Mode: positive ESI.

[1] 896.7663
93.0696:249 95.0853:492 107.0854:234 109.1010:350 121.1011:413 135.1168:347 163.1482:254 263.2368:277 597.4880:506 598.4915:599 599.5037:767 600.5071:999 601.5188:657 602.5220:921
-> [M+NH4]+ of TG 54:6, C57H98O6 (rule-based lipid annotation). Observed at 26.8 min.
Assigned peaks: m/z 93.0696 C7H9+; m/z 95.0853 C7H11+; m/z 107.0854 C8H11+; m/z 109.1010 C8H13+; m/z 121.1011 C9H13+; m/z 135.1168 C10H15+; m/z 163.1482 C12H19+; m/z 263.2368 C18H31O+; m/z 597.4880 C39H65O4+; m/z 599.5037 C39H67O4+; m/z 601.5188 C39H69O4+

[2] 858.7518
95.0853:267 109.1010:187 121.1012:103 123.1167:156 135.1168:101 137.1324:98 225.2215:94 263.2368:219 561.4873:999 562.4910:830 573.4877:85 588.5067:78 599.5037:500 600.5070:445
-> triacylglycerol; TG 51:4; C54H96O6; [M+NH4]+. Observed at 26.8 min.
Assigned peaks: m/z 95.0853 C7H11+; m/z 109.1010 C8H13+; m/z 121.1012 C9H13+; m/z 123.1167 C9H15+; m/z 135.1168 C10H15+; m/z 137.1324 C10H17+; m/z 225.2215 C15H29O+; m/z 263.2368 C18H31O+; m/z 561.4873 C36H65O4+; m/z 573.4877 C37H65O4+; m/z 599.5037 C39H67O4+

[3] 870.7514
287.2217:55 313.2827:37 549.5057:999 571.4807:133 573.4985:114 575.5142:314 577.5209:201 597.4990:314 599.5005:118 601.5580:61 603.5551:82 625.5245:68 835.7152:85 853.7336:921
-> The ion is C55H100NO6+. Likely class: Glycerolipids. Estimated probability 1.00. Observed at 26.9 min.
Assigned peaks: m/z 287.2217 C16H31O4+; m/z 549.5057 C39H65O+; m/z 577.5209 C37H69O4+; m/z 599.5005 C39H67O4+; m/z 601.5580 C40H73O3+; m/z 603.5551 C36H75O6+; m/z 835.7152 C55H95O5+ (H2O + NH3 lost)

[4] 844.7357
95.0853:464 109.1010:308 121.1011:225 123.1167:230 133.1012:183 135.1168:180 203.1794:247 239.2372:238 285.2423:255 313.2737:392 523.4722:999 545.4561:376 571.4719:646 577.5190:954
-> [M+NH4]+ of TG 50:4, C53H94O6 (rule-based lipid annotation). Observed at 26.9 min.
Assigned peaks: m/z 95.0853 C7H11+; m/z 109.1010 C8H13+; m/z 121.1011 C9H13+; m/z 123.1167 C9H15+; m/z 133.1012 C10H13+; m/z 135.1168 C10H15+; m/z 203.1794 C15H23+; m/z 239.2372 C16H31O+; m/z 285.2423 C17H33O3+; m/z 313.2737 C19H37O3+; m/z 523.4722 C33H63O4+; m/z 545.4561 C35H61O4+; m/z 571.4719 C37H63O4+; m/z 577.5190 C37H69O4+

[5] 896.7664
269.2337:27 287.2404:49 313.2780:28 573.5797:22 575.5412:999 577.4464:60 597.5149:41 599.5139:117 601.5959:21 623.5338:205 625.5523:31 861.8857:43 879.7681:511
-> The ion is C57H102NO6+. Likely class: Glycerolipids. Estimated probability 0.94. Observed at 26.9 min.
Assigned peaks: m/z 575.5412 C38H71O3+; m/z 577.4464 C35H61O6+; m/z 879.7681 C57H101NO5+•

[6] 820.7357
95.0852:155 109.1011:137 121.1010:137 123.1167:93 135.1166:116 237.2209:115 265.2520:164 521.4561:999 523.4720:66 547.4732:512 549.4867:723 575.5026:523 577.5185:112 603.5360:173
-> [M+NH4]+ of TG 48:2, C51H94O6 (rule-based lipid annotation). Sum composition; the individual chains are not resolved. Observed at 26.9 min.
Assigned peaks: m/z 95.0852 C7H11+; m/z 109.1011 C8H13+; m/z 121.1010 C9H13+; m/z 123.1167 C9H15+; m/z 135.1166 C10H15+; m/z 237.2209 C16H29O+; m/z 265.2520 C18H33O+; m/z 521.4561 C33H61O4+; m/z 523.4720 C33H63O4+; m/z 547.4732 C35H63O4+; m/z 549.4867 C35H65O4+; m/z 575.5026 C37H67O4+; m/z 577.5185 C37H69O4+; m/z 603.5360 C39H71O4+

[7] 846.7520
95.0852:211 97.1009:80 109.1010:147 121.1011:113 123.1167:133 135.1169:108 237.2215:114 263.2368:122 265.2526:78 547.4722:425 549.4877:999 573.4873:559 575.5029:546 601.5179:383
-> Level 3: TG 50:3 | C53H96O6 | [M+NH4]+. Observed at 27.1 min.
Assigned peaks: m/z 95.0852 C7H11+; m/z 97.1009 C7H13+; m/z 109.1010 C8H13+; m/z 121.1011 C9H13+; m/z 123.1167 C9H15+; m/z 135.1169 C10H15+; m/z 237.2215 C16H29O+; m/z 263.2368 C18H31O+; m/z 265.2526 C18H33O+; m/z 547.4722 C35H63O4+; m/z 549.4877 C35H65O4+; m/z 573.4873 C37H65O4+; m/z 575.5029 C37H67O4+; m/z 601.5179 C39H69O4+

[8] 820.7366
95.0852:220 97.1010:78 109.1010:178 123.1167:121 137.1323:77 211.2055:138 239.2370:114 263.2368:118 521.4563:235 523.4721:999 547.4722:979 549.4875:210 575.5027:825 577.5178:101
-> [M+NH4]+ of TG 48:2, C51H94O6 (rule-based lipid annotation). Observed at 27.1 min.
Assigned peaks: m/z 95.0852 C7H11+; m/z 97.1010 C7H13+; m/z 109.1010 C8H13+; m/z 123.1167 C9H15+; m/z 137.1323 C10H17+; m/z 211.2055 C14H27O+; m/z 239.2370 C16H31O+; m/z 263.2368 C18H31O+; m/z 521.4563 C33H61O4+; m/z 523.4721 C33H63O4+; m/z 547.4722 C35H63O4+; m/z 549.4875 C35H65O4+; m/z 575.5027 C37H67O4+; m/z 577.5178 C37H69O4+

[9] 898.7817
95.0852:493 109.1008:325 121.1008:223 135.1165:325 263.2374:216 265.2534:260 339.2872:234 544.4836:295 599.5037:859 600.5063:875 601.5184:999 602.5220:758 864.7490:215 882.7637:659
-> Lipid: TG 54:5 (C57H100O6, [M+NH4]+). Observed at 27.1 min.
Assigned peaks: m/z 95.0852 C7H11+; m/z 109.1008 C8H13+; m/z 121.1008 C9H13+; m/z 135.1165 C10H15+; m/z 263.2374 C18H31O+; m/z 265.2534 C18H33O+; m/z 544.4836 C36H64O3+•; m/z 599.5037 C39H67O4+; m/z 601.5184 C39H69O4+; m/z 882.7637 C57H102O6+•

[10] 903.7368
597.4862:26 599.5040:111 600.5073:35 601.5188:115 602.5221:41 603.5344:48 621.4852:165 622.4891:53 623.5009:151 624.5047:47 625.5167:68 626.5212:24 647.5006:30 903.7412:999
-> Ion C57H100NaO6+, likely [M+Na]+ of C57H100O6; structure open. Likely class: Glycerolipids. Estimated probability 0.97. Observed at 27.2 min.
Assigned peaks: m/z 647.5006 C41H68NaO4+; m/z 903.7412 C57H100NaO6+ (precursor)

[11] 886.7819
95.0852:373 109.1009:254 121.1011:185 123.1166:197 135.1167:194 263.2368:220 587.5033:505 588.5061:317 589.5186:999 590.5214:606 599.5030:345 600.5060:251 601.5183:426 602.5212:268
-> [M+NH4]+ of TG 53:4, C56H100O6 (rule-based lipid annotation). Observed at 27.3 min.
Assigned peaks: m/z 95.0852 C7H11+; m/z 109.1009 C8H13+; m/z 121.1011 C9H13+; m/z 123.1166 C9H15+; m/z 135.1167 C10H15+; m/z 263.2368 C18H31O+; m/z 587.5033 C38H67O4+; m/z 589.5186 C38H69O4+; m/z 599.5030 C39H67O4+; m/z 601.5183 C39H69O4+

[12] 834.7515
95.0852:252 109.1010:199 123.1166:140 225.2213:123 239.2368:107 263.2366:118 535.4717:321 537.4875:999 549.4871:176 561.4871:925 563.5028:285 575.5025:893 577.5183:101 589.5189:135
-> Lipid: TG 49:2 (C52H96O6, [M+NH4]+). Observed at 27.3 min.
Assigned peaks: m/z 95.0852 C7H11+; m/z 109.1010 C8H13+; m/z 123.1166 C9H15+; m/z 225.2213 C15H29O+; m/z 239.2368 C16H31O+; m/z 263.2366 C18H31O+; m/z 535.4717 C34H63O4+; m/z 537.4875 C34H65O4+; m/z 549.4871 C35H65O4+; m/z 561.4871 C36H65O4+; m/z 563.5028 C36H67O4+; m/z 575.5025 C37H67O4+; m/z 577.5183 C37H69O4+; m/z 589.5189 C38H69O4+

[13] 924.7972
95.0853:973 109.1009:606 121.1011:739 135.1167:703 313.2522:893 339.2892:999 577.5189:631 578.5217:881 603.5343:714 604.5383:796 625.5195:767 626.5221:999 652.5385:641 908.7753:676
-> Level 3: TG 56:6 | C59H102O6 | [M+NH4]+. Observed at 27.3 min.
Assigned peaks: m/z 95.0853 C7H11+; m/z 109.1009 C8H13+; m/z 121.1011 C9H13+; m/z 135.1167 C10H15+; m/z 313.2522 C22H33O+; m/z 339.2892 C21H39O3+; m/z 577.5189 C37H69O4+; m/z 603.5343 C39H71O4+; m/z 625.5195 C41H69O4+

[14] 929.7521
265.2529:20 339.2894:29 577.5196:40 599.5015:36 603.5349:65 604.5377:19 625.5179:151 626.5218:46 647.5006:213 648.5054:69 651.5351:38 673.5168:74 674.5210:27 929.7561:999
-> Ion C59H102NaO6+, likely [M+Na]+ of C59H102O6; structure open. Likely class: Glycerolipids. Estimated probability 0.96. Observed at 27.4 min.
Assigned peaks: m/z 265.2529 C18H33O+; m/z 339.2894 C21H39O3+; m/z 673.5168 C43H70NaO4+; m/z 929.7561 C59H102NaO6+ (precursor)

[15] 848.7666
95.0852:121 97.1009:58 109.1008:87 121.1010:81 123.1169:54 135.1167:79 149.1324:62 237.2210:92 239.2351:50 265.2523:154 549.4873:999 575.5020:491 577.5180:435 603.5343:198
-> triacylglycerol; TG 50:2; C53H98O6; [M+NH4]+. Observed at 27.4 min.
Assigned peaks: m/z 95.0852 C7H11+; m/z 97.1009 C7H13+; m/z 109.1008 C8H13+; m/z 121.1010 C9H13+; m/z 123.1169 C9H15+; m/z 135.1167 C10H15+; m/z 149.1324 C11H17+; m/z 237.2210 C16H29O+; m/z 265.2523 C18H33O+; m/z 549.4873 C35H65O4+; m/z 575.5020 C37H67O4+; m/z 577.5180 C37H69O4+; m/z 603.5343 C39H71O4+

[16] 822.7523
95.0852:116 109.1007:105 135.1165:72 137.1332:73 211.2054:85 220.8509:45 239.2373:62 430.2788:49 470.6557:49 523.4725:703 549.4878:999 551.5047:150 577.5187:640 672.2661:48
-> triacylglycerol; TG 48:1; C51H96O6; [M+NH4]+. Only the total of carbons and double bonds is known. Observed at 27.4 min.
Assigned peaks: m/z 95.0852 C7H11+; m/z 109.1007 C8H13+; m/z 135.1165 C10H15+; m/z 137.1332 C10H17+; m/z 211.2054 C14H27O+; m/z 239.2373 C16H31O+; m/z 523.4725 C33H63O4+; m/z 549.4878 C35H65O4+; m/z 551.5047 C35H67O4+; m/z 577.5187 C37H69O4+

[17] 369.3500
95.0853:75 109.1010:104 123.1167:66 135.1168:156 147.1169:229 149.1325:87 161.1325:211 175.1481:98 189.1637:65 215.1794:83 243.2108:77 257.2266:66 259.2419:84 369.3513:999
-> The ion is C27H45+. Likely class: Steroids and steroid derivatives. Estimated probability 1.00. Observed at 27.5 min.
Assigned peaks: m/z 95.0853 C7H11+; m/z 109.1010 C8H13+; m/z 123.1167 C9H15+; m/z 135.1168 C10H15+; m/z 147.1169 C11H15+; m/z 149.1325 C11H17+; m/z 161.1325 C12H17+; m/z 175.1481 C13H19+; m/z 189.1637 C14H21+; m/z 215.1794 C16H23+; m/z 243.2108 C18H27+; m/z 257.2266 C19H29+; m/z 259.2419 C19H31+; m/z 369.3513 C27H45+ (precursor)

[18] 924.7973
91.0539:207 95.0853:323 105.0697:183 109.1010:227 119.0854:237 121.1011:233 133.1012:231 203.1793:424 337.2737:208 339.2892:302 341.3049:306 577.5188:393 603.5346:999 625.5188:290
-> [M+NH4]+ of TG 56:6, C59H102O6 (rule-based lipid annotation). Observed at 27.5 min.
Assigned peaks: m/z 91.0539 C7H7+; m/z 95.0853 C7H11+; m/z 105.0697 C8H9+; m/z 109.1010 C8H13+; m/z 119.0854 C9H11+; m/z 121.1011 C9H13+; m/z 133.1012 C10H13+; m/z 203.1793 C15H23+; m/z 337.2737 C21H37O3+; m/z 339.2892 C21H39O3+; m/z 341.3049 C21H41O3+; m/z 577.5188 C37H69O4+; m/z 603.5346 C39H71O4+; m/z 625.5188 C41H69O4+

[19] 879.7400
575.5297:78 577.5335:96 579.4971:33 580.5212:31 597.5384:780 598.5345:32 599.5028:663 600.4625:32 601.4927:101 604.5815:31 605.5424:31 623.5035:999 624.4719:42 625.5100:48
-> Ion C57H99O6+, likely [M+H]+ of C57H98O6; structure open. Likely class: Glycerolipids. Estimated probability 0.99. Observed at 27.5 min.
Assigned peaks: m/z 577.5335 C41H69O+; m/z 599.5028 C39H67O4+; m/z 623.5035 C41H67O4+

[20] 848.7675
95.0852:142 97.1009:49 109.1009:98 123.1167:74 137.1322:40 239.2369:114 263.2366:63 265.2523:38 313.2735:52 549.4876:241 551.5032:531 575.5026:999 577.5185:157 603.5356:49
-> Lipid: TG 50:2 (C53H98O6, [M+NH4]+). Sum composition; the individual chains are not resolved. Observed at 27.6 min.
Assigned peaks: m/z 95.0852 C7H11+; m/z 97.1009 C7H13+; m/z 109.1009 C8H13+; m/z 123.1167 C9H15+; m/z 239.2369 C16H31O+; m/z 263.2366 C18H31O+; m/z 313.2735 C19H37O3+; m/z 549.4876 C35H65O4+; m/z 551.5032 C35H67O4+; m/z 575.5026 C37H67O4+; m/z 577.5185 C37H69O4+; m/z 603.5356 C39H71O4+

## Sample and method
Source: Homo sapiens
Acquired on: LTQ Velos ETD
Study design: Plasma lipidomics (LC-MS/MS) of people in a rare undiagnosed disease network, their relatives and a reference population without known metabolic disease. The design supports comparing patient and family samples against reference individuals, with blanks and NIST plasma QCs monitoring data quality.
Material: blood plasma
Method: LC-MS/MS lipidomics positive mode
Clinical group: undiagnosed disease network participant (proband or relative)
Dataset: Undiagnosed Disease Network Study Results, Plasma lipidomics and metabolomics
